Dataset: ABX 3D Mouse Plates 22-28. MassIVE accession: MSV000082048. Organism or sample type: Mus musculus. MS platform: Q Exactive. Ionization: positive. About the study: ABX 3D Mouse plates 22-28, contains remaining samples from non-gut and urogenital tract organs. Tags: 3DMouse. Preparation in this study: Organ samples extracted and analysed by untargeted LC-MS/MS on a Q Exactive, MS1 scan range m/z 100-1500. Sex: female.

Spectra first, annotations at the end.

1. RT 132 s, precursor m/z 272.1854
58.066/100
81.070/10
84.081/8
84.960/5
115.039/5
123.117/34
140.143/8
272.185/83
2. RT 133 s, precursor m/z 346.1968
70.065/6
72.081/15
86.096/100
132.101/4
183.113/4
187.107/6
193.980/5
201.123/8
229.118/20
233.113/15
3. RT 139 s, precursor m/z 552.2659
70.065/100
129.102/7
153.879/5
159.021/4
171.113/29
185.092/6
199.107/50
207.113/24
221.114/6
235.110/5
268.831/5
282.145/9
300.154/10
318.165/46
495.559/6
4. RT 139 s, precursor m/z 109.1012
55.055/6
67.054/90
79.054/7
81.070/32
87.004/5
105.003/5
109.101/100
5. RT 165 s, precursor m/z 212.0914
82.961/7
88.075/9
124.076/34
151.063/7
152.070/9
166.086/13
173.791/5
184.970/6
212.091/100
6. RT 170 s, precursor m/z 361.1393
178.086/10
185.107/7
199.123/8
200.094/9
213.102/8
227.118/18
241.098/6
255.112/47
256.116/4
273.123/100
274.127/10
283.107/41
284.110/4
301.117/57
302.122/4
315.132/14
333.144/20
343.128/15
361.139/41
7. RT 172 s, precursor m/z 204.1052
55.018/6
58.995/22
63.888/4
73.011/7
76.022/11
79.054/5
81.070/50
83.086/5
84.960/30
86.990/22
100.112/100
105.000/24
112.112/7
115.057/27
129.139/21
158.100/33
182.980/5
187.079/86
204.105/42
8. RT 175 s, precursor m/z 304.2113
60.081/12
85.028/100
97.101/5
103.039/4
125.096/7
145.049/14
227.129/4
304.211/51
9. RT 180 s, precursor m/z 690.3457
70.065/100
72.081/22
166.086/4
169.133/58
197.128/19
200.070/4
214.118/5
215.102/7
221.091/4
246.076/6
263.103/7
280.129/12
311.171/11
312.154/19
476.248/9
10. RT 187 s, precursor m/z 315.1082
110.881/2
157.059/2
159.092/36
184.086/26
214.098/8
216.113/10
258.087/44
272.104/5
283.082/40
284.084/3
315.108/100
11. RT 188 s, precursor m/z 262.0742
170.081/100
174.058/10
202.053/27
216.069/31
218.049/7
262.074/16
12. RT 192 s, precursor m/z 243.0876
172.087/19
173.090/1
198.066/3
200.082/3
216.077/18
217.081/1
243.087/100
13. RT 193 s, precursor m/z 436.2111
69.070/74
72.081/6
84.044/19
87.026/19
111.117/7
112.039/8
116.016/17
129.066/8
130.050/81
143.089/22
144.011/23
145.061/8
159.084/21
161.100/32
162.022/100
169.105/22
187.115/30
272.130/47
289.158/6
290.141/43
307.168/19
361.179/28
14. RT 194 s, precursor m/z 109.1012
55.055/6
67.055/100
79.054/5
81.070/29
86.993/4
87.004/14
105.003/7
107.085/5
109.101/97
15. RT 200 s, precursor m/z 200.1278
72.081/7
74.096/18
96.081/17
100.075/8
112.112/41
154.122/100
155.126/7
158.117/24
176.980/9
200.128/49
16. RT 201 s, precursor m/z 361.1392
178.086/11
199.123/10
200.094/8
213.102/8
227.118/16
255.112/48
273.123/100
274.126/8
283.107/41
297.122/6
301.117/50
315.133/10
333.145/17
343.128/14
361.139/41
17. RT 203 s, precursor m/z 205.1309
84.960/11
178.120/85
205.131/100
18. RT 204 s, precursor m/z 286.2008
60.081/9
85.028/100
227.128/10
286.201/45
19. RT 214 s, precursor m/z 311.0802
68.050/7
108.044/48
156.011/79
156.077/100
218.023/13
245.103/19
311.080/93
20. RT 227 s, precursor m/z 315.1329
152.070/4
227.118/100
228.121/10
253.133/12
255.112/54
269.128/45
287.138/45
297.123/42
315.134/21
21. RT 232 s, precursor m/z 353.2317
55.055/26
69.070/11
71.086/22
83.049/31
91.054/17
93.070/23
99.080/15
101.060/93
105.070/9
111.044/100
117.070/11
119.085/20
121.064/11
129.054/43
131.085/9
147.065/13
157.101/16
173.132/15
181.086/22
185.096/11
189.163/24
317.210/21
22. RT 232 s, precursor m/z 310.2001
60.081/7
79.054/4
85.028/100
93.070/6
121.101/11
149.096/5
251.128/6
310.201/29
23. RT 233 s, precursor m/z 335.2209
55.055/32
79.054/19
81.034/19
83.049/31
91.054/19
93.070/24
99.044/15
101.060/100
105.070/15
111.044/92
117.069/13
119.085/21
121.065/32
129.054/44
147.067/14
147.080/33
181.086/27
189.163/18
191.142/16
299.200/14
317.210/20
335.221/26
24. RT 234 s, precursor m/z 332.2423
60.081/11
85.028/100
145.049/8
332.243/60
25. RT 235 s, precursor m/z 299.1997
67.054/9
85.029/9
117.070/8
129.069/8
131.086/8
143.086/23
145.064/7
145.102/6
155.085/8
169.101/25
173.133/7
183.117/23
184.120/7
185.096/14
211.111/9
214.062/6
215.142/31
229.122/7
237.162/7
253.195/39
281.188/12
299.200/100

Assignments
1 (272.1854): Likely formula C14H25NO4 ([M+H]+, ion C14H26NO4+). Likely class: Fatty Acyls.
Assigned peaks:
58.066: C3H8N+
81.070: C6H9+
84.081: C5H10N+
115.039: C5H7O3+
123.117: C9H15+
140.143: C9H18N+
272.185: C14H26NO4+ precursor
Chance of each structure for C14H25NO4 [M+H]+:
COC(=O)CCC(=O)OC1CC(C)(C)NC(C)(C)C1: 25%
CC1(C)CC(OC(=O)CCCC(=O)O)CC(C)(C)N1: 23%
CC(CC(=O)OC1CC(C)(C)NC(C)(C)C1)C(=O)O: 4%
other: 48%
2 (346.1968): Likely formula C15H27N3O6 ([M+H]+, ion C15H28N3O6+). Likely class: Polypeptides.
Assigned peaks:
70.065: C4H8N+
72.081: C4H10N+
86.096: C5H12N+
132.101: C6H14NO2+
183.113: C9H15N2O2+
187.107: C8H15N2O3+
201.123: C9H17N2O3+
229.118: C10H17N2O4+
233.113: C9H17N2O5+
Chance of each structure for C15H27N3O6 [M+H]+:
Ile-Asp-Val, CCC(C)C(N)C(=O)NC(CC(=O)O)C(=O)NC(C(=O)O)C(C)C: 48%
Leu-Asp-Val, CC(C)CC(N)C(=O)NC(CC(=O)O)C(=O)NC(C(=O)O)C(C)C: 17%
other: 35%
3 (552.2659): Likely formula C25H37N5O9 ([M+H]+, ion C25H38N5O9+). Likely class: Polypeptides.
Assigned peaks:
70.065: C4H8N+
129.102: C6H13N2O+
171.113: C8H15N2O2+
185.092: C8H13N2O3+
199.107: C9H15N2O3+
207.113: C11H15N2O2+
282.145: C13H20N3O4+
318.165: C13H24N3O6+
Chance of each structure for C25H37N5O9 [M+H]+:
CC(O)C(NC(=O)C(NC(=O)C1CCCN1C(=O)C(Cc1ccccc1)NC(=O)C(N)CO)C(C)O)C(=O)O (in silico): 20%
other: 80%
4 (109.1012): Composition C8H13+; not identified further.
Assigned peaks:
55.055: C4H7+ (loss of C4H6)
67.054: C5H7+ (loss of C3H6)
79.054: C6H7+ (loss of C2H6)
81.070: C6H9+ (loss of C2H4)
109.101: C8H13+ precursor
5 (212.0914): Composition C10H14NO4+; not identified further.
Assigned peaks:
88.075: C4H10NO+
124.076: C7H10NO+ (loss of C3H4O3)
151.063: C8H9NO2+•
152.070: C8H10NO2+ (loss of C2H4O2)
166.086: C9H12NO2+ (loss of CH2O2)
212.091: C10H14NO4+ precursor
Chance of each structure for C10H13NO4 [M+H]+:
Farinomalein, CC(C)C1=CC(=O)N(CCC(=O)O)C1=O: 18%
COC1=CC(C(=O)CO)=CN(C)C12CO2 (in silico): 6%
other: 76%
6 (361.1393): Likely formula C18H20N2O6 ([M+H]+, ion C18H21N2O6+).
Assigned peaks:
178.086: C10H12NO2+
185.107: C12H13N2+
199.123: C13H15N2+
213.102: C13H13N2O+
227.118: C14H15N2O+
255.112: C15H15N2O2+
273.123: C15H17N2O3+ (loss of C3H4O3)
283.107: C16H15N2O3+ (loss of C2H6O3)
301.117: C16H17N2O4+ (loss of C2H4O2)
315.132: C17H19N2O4+ (loss of CH2O2)
333.144: C17H21N2O5+ (loss of CO)
343.128: C18H19N2O5+ (loss of H2O)
361.139: C18H21N2O6+ precursor
Chance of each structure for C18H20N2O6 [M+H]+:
CC1=C(CCC(=O)O)C(=Cc2[nH]c(C=O)c(C)c2CCC(=O)O)NC1=O (in silico): 9%
Cc1c(-c2[nH]c(C=O)c(CCC(=O)O)c2C)[nH]c(C=O)c1CCC(=O)O (in silico): 3%
Cc1c(C=O)[nH]c(-c2[nH]c(C=O)c(C)c2CCC(=O)O)c1CCC(=O)O (in silico): 3%
other: 85%
7 (204.1052): Likely formula C9H17NO2S ([M+H]+, ion C9H18NO2S+). Likely class: Carboxylic acids and derivatives.
Assigned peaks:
55.018: C3H3O+
58.995: C2H3S+
73.011: C3H5S+
76.022: C2H6NS+
79.054: C6H7+
81.070: C6H9+
83.086: C6H11+
86.990: C3H3OS+
100.112: C6H14N+
105.000: C3H5O2S+ (loss of C6H13N)
112.112: C7H14N+ (loss of C2H4O2S)
115.057: C6H11S+ (loss of C3H7NO2)
158.100: C8H16NS+ (loss of CH2O2)
187.079: C9H15O2S+ (loss of NH3)
204.105: C9H18NO2S+ precursor
Chance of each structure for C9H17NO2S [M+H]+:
2-pentyl-1,3-thiazolidine-4-carboxylic acid, CCCCCC1NC(C(=O)O)CS1: 27%
2-pentan-2-yl-1,3-thiazolidine-4-carboxylic acid, CCCC(C)C1NC(C(=O)O)CS1: 12%
CC(C)CCC1NC(C(=O)O)CS1 (in silico): 4%
CCC(C)CC1NC(C(=O)O)CS1 (in silico): 3%
other: 54%
8 (304.2113): acylcarnitine; CAR 8:0;O; C15H29NO5; [M+H]+.
Assigned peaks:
60.081: C3H10N+
85.028: C4H5O2+
97.101: C7H13+
103.039: C4H7O3+
125.096: C8H13O+
145.049: C6H9O4+
304.211: C15H30NO5+ precursor
9 (690.3457): Likely formula C32H47N7O10 ([M+H]+, ion C32H48N7O10+). Likely class: Carboxylic acids and derivatives.
Assigned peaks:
70.065: C4H8N+
72.081: C4H10N+
166.086: C9H12NO2+
169.133: C9H17N2O+
197.128: C10H17N2O2+
200.070: C12H10NO2+
214.118: C9H16N3O3+
215.102: C9H15N2O4+
221.091: C11H13N2O3+
246.076: C13H12NO4+
311.171: C14H23N4O4+
312.154: C14H22N3O5+
Chance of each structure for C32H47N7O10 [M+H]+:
CC(C)C(N)C(=O)NC(CC(=O)O)C(=O)N1CCCC1C(=O)NC(C(=O)NC(CC(N)=O)C(=O)NC(Cc1ccccc1)C(=O)O)C(C)C (in silico): 21%
other: 79%
10 (315.1082): Likely formula C15H14N4O4 ([M+H]+, ion C15H15N4O4+). Likely class: Pteridines and derivatives.
Assigned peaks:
159.092: C10H11N2+
184.086: C11H10N3+
214.098: C12H12N3O+
216.113: C12H14N3O+ (loss of C3HNO3)
258.087: C13H12N3O3+ (loss of C2H3NO)
283.082: C14H11N4O3+ (loss of CH4O)
315.108: C15H15N4O4+ precursor
11 (262.0742): Ion formula probably C10H16NO5S+. Likely class: Carboxylic acids and derivatives.
Assigned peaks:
170.081: C8H12NO3+ (loss of C2H4O2S)
174.058: C7H12NO2S+ (loss of C3H4O3)
202.053: C8H12NO3S+ (loss of C2H4O2)
216.069: C9H14NO3S+ (loss of CH2O2)
218.049: C8H12NO4S+ (loss of C2H4O)
262.074: C10H16NO5S+ precursor
12 (243.0876): lumichrome, Cc1cc2nc3[nH]c(=O)[nH]c(=O)c3nc2cc1C; C12H10N4O2, [M+H]+. No standard was run. Likely class: Pteridines and derivatives.
Assigned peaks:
172.087: C10H10N3+ (loss of C2HNO2)
198.066: C11H8N3O+ (loss of CH3NO)
200.082: C11H10N3O+ (loss of HNCO)
216.077: C11H10N3O2+ (loss of HCN)
243.087: C12H11N4O2+ precursor
Chance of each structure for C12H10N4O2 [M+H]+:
lumichrome, Cc1cc2nc3[nH]c(=O)[nH]c(=O)c3nc2cc1C: 95%
other: 5%
13 (436.2111): Likely formula C18H33N3O7S ([M+H]+, ion C18H34N3O7S+). Likely class: Carboxylic acids and derivatives.
Assigned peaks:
69.070: C5H9+
72.081: C4H10N+
84.044: C4H6NO+
87.026: C4H7S+
111.117: C8H15+
112.039: C5H6NO2+
116.016: C4H6NOS+
129.066: C5H9N2O2+
130.050: C5H8NO3+
143.089: C8H15S+
144.011: C5H6NO2S+
145.061: C5H9N2O3+
159.084: C8H15OS+
161.100: C8H17OS+
162.022: C5H8NO3S+
169.105: C10H17S+
187.115: C10H19OS+
272.130: C13H22NO3S+
289.158: C13H25N2O3S+
290.141: C13H24NO4S+
307.168: C13H27N2O4S+
361.179: C16H29N2O5S+ (loss of C2H5NO2)
14 (109.1012): Composition C8H13+; not identified further.
Assigned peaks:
55.055: C4H7+ (loss of C4H6)
67.055: C5H7+ (loss of C3H6)
79.054: C6H7+ (loss of C2H6)
81.070: C6H9+ (loss of C2H4)
109.101: C8H13+ precursor
15 (200.1278): Likely formula C10H17NO3 ([M+H]+, ion C10H18NO3+). Likely class: Carboxylic acids and derivatives.
Assigned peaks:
72.081: C4H10N+
74.096: C4H12N+
96.081: C6H10N+
100.075: C5H10NO+
112.112: C7H14N+ (loss of C3H4O3)
154.122: C9H16NO+ (loss of CH2O2)
158.117: C8H16NO2+ (loss of C2H2O)
200.128: C10H18NO3+ precursor
Chance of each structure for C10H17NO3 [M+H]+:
CC(=O)CC(C)=NC(C(=O)O)C(C)C (in silico): 15%
other: 85%
16 (361.1392): Likely formula C18H20N2O6 ([M+H]+, ion C18H21N2O6+).
Assigned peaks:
178.086: C10H12NO2+
199.123: C13H15N2+
213.102: C13H13N2O+
227.118: C14H15N2O+
255.112: C15H15N2O2+
273.123: C15H17N2O3+ (loss of C3H4O3)
283.107: C16H15N2O3+ (loss of C2H6O3)
297.122: C17H17N2O3+ (loss of CH2O2 + H2O)
301.117: C16H17N2O4+ (loss of C2H4O2)
315.133: C17H19N2O4+ (loss of CH2O2)
333.145: C17H21N2O5+ (loss of CO)
343.128: C18H19N2O5+ (loss of H2O)
361.139: C18H21N2O6+ precursor
Chance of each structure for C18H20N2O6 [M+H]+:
CC1=C(CCC(=O)O)C(=Cc2[nH]c(C=O)c(C)c2CCC(=O)O)NC1=O (in silico): 9%
Cc1c(-c2[nH]c(C=O)c(CCC(=O)O)c2C)[nH]c(C=O)c1CCC(=O)O (in silico): 3%
Cc1c(C=O)[nH]c(-c2[nH]c(C=O)c(C)c2CCC(=O)O)c1CCC(=O)O (in silico): 3%
other: 85%
17 (205.1309): Composition C10H18N2NaO+; not identified further.
Assigned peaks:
178.120: C9H17NNaO+ (loss of HCN)
205.131: C10H18N2NaO+ precursor
18 (286.2008): Lipid: CAR 8:1 (C15H27NO4, [M+H]+). The chain is known only by its carbons and double bonds.
Assigned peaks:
60.081: C3H10N+
85.028: C4H5O2+
227.128: C12H19O4+ (loss of C3H9N)
286.201: C15H28NO4+ precursor
19 (311.0802): [M+H]+ of Sulfadimethoxine (C12H14N4O4S); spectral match. c1cc(S(=O)(=O)Nc2cc(OC)nc(OC)n2)ccc1N. Class: Benzenoids > Benzene and substituted derivatives.
Assigned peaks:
108.044: C6H6NO+
156.011: C6H6NO2S+
156.077: C6H10N3O2+
218.023: C6H8N3O4S+ (loss of C6H7N)
245.103: C12H13N4O2+ (loss of H2O2S)
311.080: C12H15N4O4S+ precursor
20 (315.1329): Likely formula C17H18N2O4 ([M+H]+, ion C17H19N2O4+). Likely class: Tetrapyrroles and derivatives.
Assigned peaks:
152.070: C8H10NO2+
227.118: C14H15N2O+ (loss of C3H4O3)
253.133: C16H17N2O+ (loss of CH2O3)
255.112: C15H15N2O2+ (loss of C2H4O2)
269.128: C16H17N2O2+ (loss of CH2O2)
287.138: C16H19N2O3+ (loss of CO)
297.123: C17H17N2O3+ (loss of H2O)
315.134: C17H19N2O4+ precursor
Chance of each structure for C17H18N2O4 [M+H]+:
C=CC1=C(C)C(=O)NC1=Cc1[nH]c(C=O)c(CCC(=O)O)c1C: 23%
C=CC1=C(C)C(=Cc2[nH]c(C=O)c(CCC(=O)O)c2C)NC1=O: 6%
other: 71%
21 (353.2317): Composition C20H33O5+; not identified further.
Assigned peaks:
55.055: C4H7+
69.070: C5H9+
71.086: C5H11+
83.049: C5H7O+
91.054: C7H7+
93.070: C7H9+
99.080: C6H11O+
101.060: C5H9O2+
105.070: C8H9+
111.044: C6H7O2+
117.070: C9H9+
119.085: C9H11+
121.064: C8H9O+
129.054: C6H9O3+
131.085: C10H11+
147.065: C6H11O4+
157.101: C12H13+
173.132: C13H17+
181.086: C10H13O3+
185.096: C13H13O+
189.163: C14H21+
317.210: C20H29O3+ (loss of 2 H2O)
22 (310.2001): [M+H]+ of CAR 10:3, C17H27NO4 (rule-based lipid annotation). The chain is known only by its carbons and double bonds.
Assigned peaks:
60.081: C3H10N+
79.054: C6H7+
85.028: C4H5O2+
93.070: C7H9+
121.101: C9H13+
149.096: C10H13O+
251.128: C14H19O4+ (loss of C3H9N)
310.201: C17H28NO4+ precursor
23 (335.2209): Level 3: related to the [M+H]+ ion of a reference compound, CCC=CCC(O)C=CC1C(O)CC2OC(=CCCCC(=O)O)CC21, with -O (-15.9949 Da). (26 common, 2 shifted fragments) Formula C20H30O4, [M+H]+. The scaffold is a hypothesis.
Assigned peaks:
55.055: C4H7+
79.054: C6H7+
83.049: C5H7O+
91.054: C7H7+
93.070: C7H9+
101.060: C5H9O2+
105.070: C8H9+
111.044: C6H7O2+
117.069: C9H9+
119.085: C9H11+
121.065: C8H9O+
129.054: C6H9O3+
147.080: C10H11O+
181.086: C10H13O3+
299.200: C20H27O2+ (loss of 2 H2O)
317.210: C20H29O3+ (loss of H2O)
335.221: C20H31O4+ precursor
24 (332.2423): CAR 10:0;O, C17H33NO5, [M+H]+; acylcarnitine by its class-specific fragments.
Assigned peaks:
60.081: C3H10N+
85.028: C4H5O2+
145.049: C6H9O4+
332.243: C17H34NO5+ precursor
25 (299.1997): Composition C20H27O2+; not identified further.
Assigned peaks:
67.054: C5H7+
85.029: C4H5O2+
117.070: C9H9+
129.069: C10H9+
131.086: C10H11+
143.086: C11H11+
145.064: C10H9O+
145.102: C11H13+
155.085: C12H11+
169.101: C13H13+
173.133: C13H17+
183.117: C14H15+
185.096: C13H13O+
211.111: C15H15O+ (loss of C5H12O)
215.142: C15H19O+ (loss of C5H8O)
229.122: C15H17O2+ (loss of C5H10)
253.195: C19H25+ (loss of CH2O2)
299.200: C20H27O2+ precursor
